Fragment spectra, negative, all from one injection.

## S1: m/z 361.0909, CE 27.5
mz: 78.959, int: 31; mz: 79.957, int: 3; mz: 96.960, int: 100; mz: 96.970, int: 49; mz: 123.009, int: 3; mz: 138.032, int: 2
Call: Not annotated.

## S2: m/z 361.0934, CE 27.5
mz: 111.009, int: 14 <C5H3O3->; mz: 139.004, int: 44; mz: 140.012, int: 100 <C6H4O4-•>; mz: 155.035, int: 24 <C7H7O4->; mz: 175.004, int: 21; mz: 190.027, int: 11 <C10H6O4-•>
mz: 227.035, int: 9 <C13H7O4- (C5H10O4 lost)>; mz: 314.044, int: 14 <C16H10O7-•>; mz: 329.067, int: 48 <C17H13O7- (CH4O lost)>; mz: 361.093, int: 9 <precursor>
Call: Ion formula C18H17O8-; adduct and structure open. (p = 0.99).

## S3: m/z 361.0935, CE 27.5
mz: 111.009, int: 9 <C5H3O3->; mz: 139.004, int: 32; mz: 140.012, int: 100 <C6H4O4-•>; mz: 147.009, int: 7; mz: 155.035, int: 18 <C7H7O4->; mz: 175.004, int: 27
mz: 190.027, int: 12 <C10H6O4-•>; mz: 227.035, int: 6 <C13H7O4- (C5H10O4 lost)>; mz: 314.044, int: 6; mz: 329.067, int: 31 <C17H13O7- (CH4O lost)>
Call: Ion formula C18H17O8-; adduct and structure open. (p = 0.99).

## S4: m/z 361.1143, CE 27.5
mz: 59.014, int: 14 <C2H3O2->; mz: 95.014, int: 5 <C5H3O2->; mz: 96.960, int: 5; mz: 123.009, int: 100; mz: 124.017, int: 6; mz: 138.032, int: 68 <C7H6O3-•>
mz: 139.040, int: 14 <C7H7O3->; mz: 161.045, int: 8 <C6H9O5->; mz: 181.051, int: 5 <C9H9O4- (C6H12O6 lost)>; mz: 301.093, int: 24 <C13H17O8- (C2H4O2 lost)>
Call: Ion formula C15H21O10-; adduct and structure open. (p = 1.00).

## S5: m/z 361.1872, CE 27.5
mz: 59.014, int: 100 <C2H3O2->; mz: 71.014, int: 26 <C3H3O2->; mz: 73.030, int: 8 <C3H5O2->; mz: 85.029, int: 10 <C4H5O2->; mz: 89.025, int: 9 <C3H5O3->; mz: 99.009, int: 5 <C4H3O3->
mz: 101.024, int: 16 <C4H5O3->; mz: 113.025, int: 11 <C5H5O3->; mz: 161.046, int: 9 <C6H9O5->; mz: 319.177, int: 25 <C15H27O7- (C2H2O lost)>
Call: Ion formula C17H29O8-; adduct and structure open. (p = 1.00).

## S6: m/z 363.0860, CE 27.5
mz: 59.014, int: 58 <C2H3O2->; mz: 61.988, int: 8; mz: 71.014, int: 12 <C3H3O2->; mz: 84.009, int: 11; mz: 89.025, int: 11 <C3H5O3->; mz: 96.960, int: 22
mz: 101.025, int: 10 <C4H5O3->; mz: 147.045, int: 100 <C9H7O2->; mz: 165.055, int: 11 <C9H9O3- (C6H11ClO5 lost)>; mz: 327.109, int: 17 <C15H19O8- (HCl lost)>
Call: Ion C15H20ClO8-; neutral C15H20O8, RDBE 6; structure open.

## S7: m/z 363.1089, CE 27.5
mz: 59.014, int: 59 <C2H3O2->; mz: 105.019, int: 100 <C3H5O4->; mz: 172.053, int: 14 <C11H8O2-•>; mz: 187.077, int: 70 <C12H11O2- (C6H8O6 lost)>; mz: 199.040, int: 7 <C12H7O3- (C6H12O5 lost)>; mz: 213.092, int: 8 <C14H13O2- (C4H6O6 lost)>
mz: 215.072, int: 11 <C13H11O3- (C5H8O5 lost)>; mz: 227.035, int: 12 <C13H7O4- (C5H12O4 lost)>; mz: 228.043, int: 6; mz: 257.082, int: 43 <C15H13O4- (C3H6O4 lost)>
Call: Ion formula C18H19O8-; adduct and structure open. (p = 0.98).

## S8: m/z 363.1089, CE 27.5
mz: 75.009, int: 8 <C2H3O3->; mz: 105.019, int: 100 <C3H5O4->; mz: 109.030, int: 13 <C6H5O2->; mz: 172.053, int: 14 <C11H8O2-•>; mz: 187.077, int: 64 <C12H11O2- (C6H8O6 lost)>; mz: 199.040, int: 10 <C12H7O3- (C6H12O5 lost)>
mz: 213.092, int: 7 <C14H13O2- (C4H6O6 lost)>; mz: 215.072, int: 11 <C13H11O3- (C5H8O5 lost)>; mz: 227.035, int: 13 <C13H7O4- (C5H12O4 lost)>; mz: 257.082, int: 41 <C15H13O4- (C3H6O4 lost)>
Call: Ion formula C18H19O8-; adduct and structure open. (p = 0.98).

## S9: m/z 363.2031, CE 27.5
mz: 59.014, int: 100 <C2H3O2->; mz: 71.014, int: 2; mz: 89.024, int: 3
Call: C17H31O8-; most likely C17H32O8 as [M-H]-. No structure assigned. (p = 0.92).

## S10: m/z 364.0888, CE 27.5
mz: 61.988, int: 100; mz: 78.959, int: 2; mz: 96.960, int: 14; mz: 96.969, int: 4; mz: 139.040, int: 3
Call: Unassigned.

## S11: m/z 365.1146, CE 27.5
mz: 72.009, int: 4 <C2H2NO2->; mz: 100.004, int: 8 <C3H2NO3->; mz: 116.051, int: 6 <C8H6N- from *c1c[nH]c2ccccc12>; mz: 133.030, int: 11 <C8H5O2- from *C=Cc1ccc(O)c(O)c1>; mz: 135.045, int: 100 <C8H7O2- from *C=Cc1ccc(O)c(O)c1>; mz: 142.066, int: 25 <C10H8N->
mz: 161.025, int: 23 <C9H5O3- from *C(=O)C=Cc1ccc(O)c(O)c1>; mz: 186.056, int: 9 <C11H8NO2- from *C(Cc1c[nH]c2ccccc12)C(=O)O>; mz: 203.083, int: 3 <C11H11N2O2- from *NC(Cc1c[nH]c2ccccc12)C(=O)O>; mz: 229.062, int: 29 <C12H9N2O3- from *C(=O)NC(Cc1c[nH]c2ccccc12)C(=O)O>
Call: Putatively N-Caffeoyltryptophan (C20H18N2O5, [M-H]-): O=C(C=Cc1ccc(O)c(O)c1)NC(Cc1c[nH]c2ccccc12)C(=O)O.

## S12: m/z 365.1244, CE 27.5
mz: 59.014, int: 9 <C2H3O2->; mz: 71.014, int: 7 <C3H3O2->; mz: 71.050, int: 31 <C4H7O->; mz: 85.029, int: 12 <C4H5O2->; mz: 113.025, int: 14 <C5H5O3->; mz: 121.030, int: 28 <C7H5O2->
mz: 134.037, int: 47 <C8H6O2-•>; mz: 161.024, int: 8 <C9H5O3->; mz: 177.092, int: 7 <C11H13O2- (C7H8O6 lost)>; mz: 221.082, int: 100 <C12H13O4- (C6H8O4 lost)>
Call: C18H21O8-; most likely C18H22O8 as [M-H]-. No structure assigned. (p = 0.91).

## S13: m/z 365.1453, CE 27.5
mz: 59.014, int: 100 <C2H3O2->; mz: 71.014, int: 17 <C3H3O2->; mz: 73.029, int: 26 <C3H5O2->; mz: 83.014, int: 5 <C4H3O2->; mz: 85.030, int: 3; mz: 101.024, int: 13 <C4H5O3->
mz: 101.061, int: 32 <C5H9O2->; mz: 113.024, int: 4 <C5H5O3->; mz: 115.076, int: 15 <C6H11O2->; mz: 143.072, int: 7 <C7H11O3->
Call: C15H25O10-; most likely C15H26O10 as [M-H]-. No structure assigned. (p = 0.94).

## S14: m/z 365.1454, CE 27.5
mz: 59.014, int: 100 <C2H3O2->; mz: 71.014, int: 9 <C3H3O2->; mz: 73.030, int: 7 <C3H5O2->; mz: 99.081, int: 10 <C6H11O->; mz: 101.024, int: 6 <C4H5O3->; mz: 105.035, int: 10 <C7H5O->
mz: 113.024, int: 7 <C5H5O3->; mz: 133.030, int: 37 <C8H5O2->; mz: 143.072, int: 47 <C7H11O3->; mz: 177.019, int: 12 <C9H5O4- (C6H20O6 lost)>
Call: Ion formula C15H25O10-; adduct and structure open. (p = 0.92).

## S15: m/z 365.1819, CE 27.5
mz: 59.014, int: 100 <C2H3O2->; mz: 71.014, int: 3; mz: 113.024, int: 3; mz: 135.045, int: 2; mz: 143.108, int: 75 <C8H15O2->
Call: Ion formula C16H29O9-; adduct and structure open. (p = 1.00).

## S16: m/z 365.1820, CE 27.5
mz: 59.014, int: 100 <C2H3O2->; mz: 71.014, int: 3; mz: 73.029, int: 2; mz: 85.030, int: 5 <C4H5O2->; mz: 101.025, int: 3; mz: 113.024, int: 2
mz: 152.996, int: 2; mz: 161.025, int: 2; mz: 161.045, int: 3; mz: 305.162, int: 3
Call: Ion formula C16H29O9-; adduct and structure open. Class: Fatty Acyls. (p = 1.00).

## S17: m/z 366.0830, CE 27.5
mz: 116.051, int: 5 <C8H6N->; mz: 160.040, int: 100 <C9H6NO2->; mz: 204.030, int: 2; mz: 366.083, int: 13 <precursor>
Call: C16H16NO9-; most likely C16H17NO9 as [M-H]-. No structure assigned. (p = 1.00).
Possible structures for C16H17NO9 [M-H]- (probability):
- Xanthurenate-8-O-glucoside, O=C(O)c1cc(O)c2cccc(OC3OC(CO)C(O)C(O)C3O)c2n1, p=35%
- Zeanoside B, O=C(O)c1cc(=O)[nH]c2c(OC3OC(CO)C(O)C(O)C3O)cccc12, p=16%
- O=C(O)c1cc(OC2OC(CO)C(O)C(O)C2O)nc2c(O)cccc12 (in silico), p=3%
- not listed, p=46%

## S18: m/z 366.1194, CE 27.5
mz: 59.014, int: 22 <C2H3O2->; mz: 71.014, int: 9 <C3H3O2->; mz: 89.024, int: 9 <C3H5O3->; mz: 113.024, int: 4 <C5H5O3->; mz: 116.051, int: 7 <C8H6N->; mz: 142.066, int: 100 <C10H8N->
mz: 158.061, int: 11 <C10H8NO->; mz: 186.056, int: 33 <C11H8NO2- (C6H12O6 lost)>; mz: 204.067, int: 19 <C11H10NO3- (C6H10O5 lost)>; mz: 366.120, int: 50 <precursor>
Call: C17H20NO8-; most likely C17H21NO8 as [M-H]-. No structure assigned. (p = 1.00).
Possible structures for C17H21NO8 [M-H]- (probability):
- O=C(O)C(Cc1c[nH]c2ccccc12)OC1OC(CO)C(O)C(O)C1O (in silico), p=22%
- O=C(OC1OC(CO)C(O)C(O)C1O)C(O)Cc1cc2ccccc2[nH]1, p=5%
- not listed, p=73%

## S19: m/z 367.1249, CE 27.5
mz: 57.035, int: 4 <C3H5O->; mz: 59.014, int: 32 <C2H3O2->; mz: 71.014, int: 22 <C3H3O2->; mz: 72.993, int: 3; mz: 85.030, int: 37 <C4H5O2->; mz: 93.035, int: 4
mz: 109.029, int: 5 <C6H5O2->; mz: 113.025, int: 100 <C5H5O3->; mz: 155.035, int: 10 <C7H7O4->; mz: 167.035, int: 6 <C8H7O4->
Call: Ion formula C14H23O11-; adduct and structure open. (p = 0.99).

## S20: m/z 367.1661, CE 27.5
mz: 59.014, int: 19 <C2H3O2->; mz: 61.988, int: 100; mz: 111.081, int: 7 <C7H11O->; mz: 197.119, int: 26 <C11H17O3- (C10H6N2O lost)>; mz: 290.157, int: 5; mz: 309.205, int: 8
mz: 340.999, int: 5; mz: 367.166, int: 45 <precursor>
Call: Ion formula probably C21H23N2O4-. (p = 0.53).

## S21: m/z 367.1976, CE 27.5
mz: 59.014, int: 100 <C2H3O2->; mz: 71.014, int: 11 <C3H3O2->; mz: 73.029, int: 2 <C3H5O2->; mz: 85.030, int: 9 <C4H5O2->; mz: 101.024, int: 14 <C4H5O3->; mz: 113.024, int: 4 <C5H5O3->
mz: 119.050, int: 12; mz: 161.046, int: 14 <C6H9O5->; mz: 232.104, int: 2; mz: 307.176, int: 30 <C14H27O7- (C2H4O2 lost)>
Call: Level 3: related to the [M+HCOO]- ion of 2-(hydroxymethyl)-6-(3-hydroxy-6-methylheptoxy)oxane-3,4,5-triol, CC(C)CCC(O)CCOC1OC(CO)C(O)C(O)C1O, with +CH2 (+14.0157 Da). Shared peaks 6, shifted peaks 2. Likely C15H30O7, observed as [M+HCOO]-. Likely change: one more CH2 (methylated form or homolog). The link is tentative.

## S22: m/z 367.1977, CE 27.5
mz: 59.014, int: 100 <C2H3O2->; mz: 71.014, int: 3 <C3H3O2->; mz: 85.030, int: 3 <C4H5O2->; mz: 101.025, int: 5 <C4H5O3->; mz: 161.046, int: 3 <C6H9O5->; mz: 307.176, int: 10 <C14H27O7- (C2H4O2 lost)>
Call: Level 3: related to the [M+HCOO]- ion of 2-(hydroxymethyl)-6-(3-hydroxy-6-methylheptoxy)oxane-3,4,5-triol, CC(C)CCC(O)CCOC1OC(CO)C(O)C(O)C1O, with +CH2 (+14.0157 Da). (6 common, 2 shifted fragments) Formula C15H30O7, [M+HCOO]-. Most simply one more CH2 (methylated form or homolog), position undetermined.

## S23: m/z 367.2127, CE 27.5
mz: 59.014, int: 2 <C2H3O2->; mz: 135.045, int: 1 <C8H7O2->; mz: 231.175, int: 1 <C16H23O- (C4H8O5 lost)>; mz: 257.192, int: 2 <C18H25O- (C2H6O5 lost)>; mz: 285.186, int: 7 <C19H25O2- (CH6O4 lost)>; mz: 303.197, int: 3 <C19H27O3- (CH2O2 + H2O lost)>
mz: 305.213, int: 2 <C19H29O3- (CH2O3 lost)>; mz: 331.192, int: 3 <C20H27O4- (2 H2O lost)>; mz: 365.197, int: 2; mz: 367.213, int: 100 <precursor>
Call: C20H31O6-; most likely C20H32O6 as [M-H]-. No structure assigned. (p = 0.93).
Possible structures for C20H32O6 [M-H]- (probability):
- CC1(C(=O)O)CCCC2(C)C1CC(O)C13CC(CCC21O)C(O)(CO)C3 (in silico), p=6%
- CC(C)C12CCC3(O1)C1(C)CCCC(C)(C(=O)O)C1CC(O)C3(O)C2O, p=5%
- CC1C2CCC3C(C(=O)O)CC2(CC(O)C2(O)C1CC(O)C2(C)C)C3O, p=4%
- not listed, p=85%

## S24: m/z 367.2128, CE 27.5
mz: 59.014, int: 100 <C2H3O2->; mz: 289.180, int: 2
Call: Ion formula C20H31O6-; adduct and structure open. (p = 0.98).

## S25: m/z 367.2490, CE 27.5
mz: 59.014, int: 16 <C2H3O2->; mz: 84.022, int: 36; mz: 97.030, int: 3; mz: 99.045, int: 15 <C5H7O2->; mz: 99.081, int: 4 <C6H11O->; mz: 149.097, int: 9 <C10H13O->
mz: 167.108, int: 100 <C10H15O2->; mz: 235.134, int: 3; mz: 317.214, int: 12; mz: 367.249, int: 81 <precursor>
Call: C21H35O5-; most likely C21H36O5 as [M-H]-. No structure assigned. (p = 0.93).

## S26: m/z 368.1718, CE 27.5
mz: 59.014, int: 4 <C2H3O2->; mz: 61.988, int: 100
Call: Ion formula C18H26NO7-; adduct and structure open. (p = 0.96).

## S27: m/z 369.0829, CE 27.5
mz: 61.988, int: 29; mz: 85.030, int: 15 <C4H5O2->; mz: 87.009, int: 15 <C3H3O3->; mz: 93.035, int: 71 <C6H5O->; mz: 105.035, int: 16 <C7H5O->; mz: 133.030, int: 100 <C8H5O2->
mz: 149.024, int: 25 <C8H5O3->; mz: 173.046, int: 40 <C7H9O5- (C9H8O5 lost)>; mz: 191.056, int: 76 <C7H11O6- (C9H6O4 lost)>; mz: 195.030, int: 13 <C9H7O5- (C7H10O5 lost)>
Call: Ion formula C16H17O10-; adduct and structure open. Class: Organooxygen compounds. (p = 1.00).

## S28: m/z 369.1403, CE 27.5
mz: 59.014, int: 100 <C2H3O2->; mz: 71.014, int: 30 <C3H3O2->; mz: 85.029, int: 5 <C4H5O2->; mz: 89.024, int: 49 <C3H5O3->; mz: 97.029, int: 9 <C5H5O2->; mz: 101.024, int: 15 <C4H5O3->
mz: 113.024, int: 13 <C5H5O3->; mz: 119.035, int: 22 <C4H7O4->; mz: 161.045, int: 5 <C6H9O5->; mz: 179.056, int: 33 <C6H11O6- (C8H14O5 lost)>
Call: Ion formula C14H25O11-; adduct and structure open. (p = 1.00).

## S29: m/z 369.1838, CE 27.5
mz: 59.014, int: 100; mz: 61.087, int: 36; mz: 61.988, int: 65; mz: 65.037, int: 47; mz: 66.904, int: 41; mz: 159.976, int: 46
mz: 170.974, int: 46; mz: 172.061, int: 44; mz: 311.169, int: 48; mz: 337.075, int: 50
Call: Unassigned.

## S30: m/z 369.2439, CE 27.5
mz: 163.113, int: 100 <C11H15O->; mz: 179.108, int: 24 <C11H15O2- (C13H18O lost)>; mz: 193.124, int: 23 <C12H17O2- (C12H16O lost)>; mz: 337.217, int: 17 <C23H29O2- (CH4O lost)>; mz: 369.244, int: 66 <precursor>
Call: C24H33O3-; most likely C24H34O3 as [M-H]-. No structure assigned. (p = 0.99).

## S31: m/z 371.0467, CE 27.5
mz: 57.035, int: 5 <C3H5O->; mz: 59.014, int: 7 <C2H3O2->; mz: 71.014, int: 12 <C3H3O2->; mz: 85.029, int: 12 <C4H5O2->; mz: 87.009, int: 25 <C3H3O3->; mz: 89.024, int: 6 <C3H5O3->
mz: 101.024, int: 13 <C4H5O3->; mz: 129.019, int: 6 <C5H5O4->; mz: 191.020, int: 12 <C6H7O7- (C5H8O7 lost)>; mz: 191.056, int: 100 <C7H11O6- (C4H4O8 lost)>
Call: Formula only (level 4): C11H16O14, [M-H]-.

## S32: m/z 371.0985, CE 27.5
mz: 59.014, int: 16 <C2H3O2->; mz: 71.014, int: 18 <C3H3O2->; mz: 73.029, int: 13 <C3H5O2->; mz: 85.029, int: 18 <C4H5O2->; mz: 87.009, int: 56 <C3H3O3->; mz: 135.045, int: 15 <C8H7O2->
mz: 136.017, int: 26 <C7H4O3-•>; mz: 151.040, int: 21 <C8H7O3->; mz: 191.056, int: 100 <C7H11O6- (C9H8O4 lost)>; mz: 371.099, int: 82 <precursor>
Call: C16H19O10-; most likely C16H20O10 as [M-H]-. No structure assigned. (p = 0.99).
Possible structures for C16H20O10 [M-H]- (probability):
- O=C(CC(O)c1ccc(O)c(O)c1)OC1CC(O)(C(=O)O)CC(O)C1O, p=21%
- O=C(CC(O)c1ccc(O)c(O)c1)OC1C(O)CC(O)(C(=O)O)CC1O, p=10%
- O=C(O)C(Cc1ccc(O)c(O)c1)OC1CC(O)(C(=O)O)CC(O)C1O, p=7%
- not listed, p=62%

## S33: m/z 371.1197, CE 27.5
mz: 85.029, int: 11 <C4H5O2->; mz: 87.009, int: 2; mz: 93.034, int: 4; mz: 127.040, int: 3; mz: 191.056, int: 100 <C7H11O6- (C6H12O6 lost)>
Call: C13H23O12-; most likely C13H24O12 as [M-H]-. No structure assigned. (p = 0.95).

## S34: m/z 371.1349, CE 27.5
mz: 59.014, int: 69 <C2H3O2->; mz: 106.042, int: 3; mz: 107.050, int: 2; mz: 147.082, int: 7 <C10H11O->; mz: 149.061, int: 88 <C9H9O2->; mz: 209.082, int: 100 <C11H13O4- (C6H10O5 lost)>
mz: 371.135, int: 65 <precursor>
Call: C17H23O9-; most likely C17H24O9 as [M-H]-. No structure assigned. (p = 0.99).
Possible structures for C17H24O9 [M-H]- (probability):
- O=C(O)CC(O)CCc1ccc(OC2OC(CO)C(O)C(O)C2O)cc1 (in silico), p=13%
- not listed, p=87%

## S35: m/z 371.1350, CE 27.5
mz: 59.014, int: 100 <C2H3O2->; mz: 75.009, int: 10 <C2H3O3->; mz: 125.024, int: 7 <C6H5O3->; mz: 130.042, int: 14 <C9H6O-•>; mz: 131.050, int: 62 <C9H7O->; mz: 134.038, int: 14 <C8H6O2-•>
mz: 149.061, int: 74 <C9H9O2->; mz: 167.035, int: 18 <C8H7O4->; mz: 193.051, int: 10 <C10H9O4- (C7H14O5 lost)>; mz: 209.067, int: 8 <C7H13O7- (C10H10O2 lost)>
Call: Ion formula C17H23O9-; adduct and structure open. (p = 1.00).
Possible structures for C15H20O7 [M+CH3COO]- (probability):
- OCC=Cc1ccc(OC2OC(CO)C(O)C(O)C2O)cc1, p=25%
- not listed, p=75%

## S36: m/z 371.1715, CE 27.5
mz: 59.014, int: 100 <C2H3O2->; mz: 71.014, int: 22 <C3H3O2->; mz: 85.030, int: 5 <C4H5O2->; mz: 89.024, int: 24 <C3H5O3->; mz: 101.025, int: 12 <C4H5O3->; mz: 113.025, int: 8 <C5H5O3->
mz: 119.035, int: 9 <C4H7O4->; mz: 147.118, int: 5 <C11H15->; mz: 191.108, int: 5 <C12H15O2- (C6H12O6 lost)>; mz: 371.172, int: 19 <precursor>
Call: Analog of 12:4+3O fatty acyl hexoside (O=C(O)CC1CCC(=O)C1CC=CCCOC1OC(CO)C(O)C(O)C1O); mass difference -15.9949, -O. (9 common, 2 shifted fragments) Likely C18H28O8, observed as [M-H]-. Likely change: one oxygen fewer (a deoxy form).

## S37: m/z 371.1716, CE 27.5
mz: 59.014, int: 13 <C2H3O2->; mz: 71.014, int: 5 <C3H3O2->; mz: 73.029, int: 6 <C3H5O2->; mz: 85.030, int: 2; mz: 101.025, int: 2; mz: 167.108, int: 100 <C10H15O2->
mz: 171.103, int: 2; mz: 191.108, int: 4
Call: Ion formula C18H27O8-; adduct and structure open. (p = 1.00).

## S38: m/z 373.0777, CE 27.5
mz: 75.009, int: 9 <C2H3O3->; mz: 105.035, int: 14 <C7H5O->; mz: 109.030, int: 6 <C6H5O2->; mz: 123.045, int: 7 <C7H7O2->; mz: 133.030, int: 100 <C8H5O2->; mz: 151.040, int: 8 <C8H7O3->
mz: 177.041, int: 6 <C6H9O6- (C9H8O5 lost)>; mz: 195.030, int: 34 <C9H7O5- (C6H10O6 lost)>; mz: 195.051, int: 7 <C6H11O7- (C9H6O4 lost)>; mz: 313.057, int: 5 <C13H13O9- (C2H4O2 lost)>
Call: C15H17O11-; most likely C15H18O11 as [M-H]-. No structure assigned. (p = 0.95).

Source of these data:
Species named by the depositors: Alsophila spinulosa
MS platform: Q Exactive
Data set: Reference metabolome of Alsophila spinulosa, several tissues, redundant spectra removed
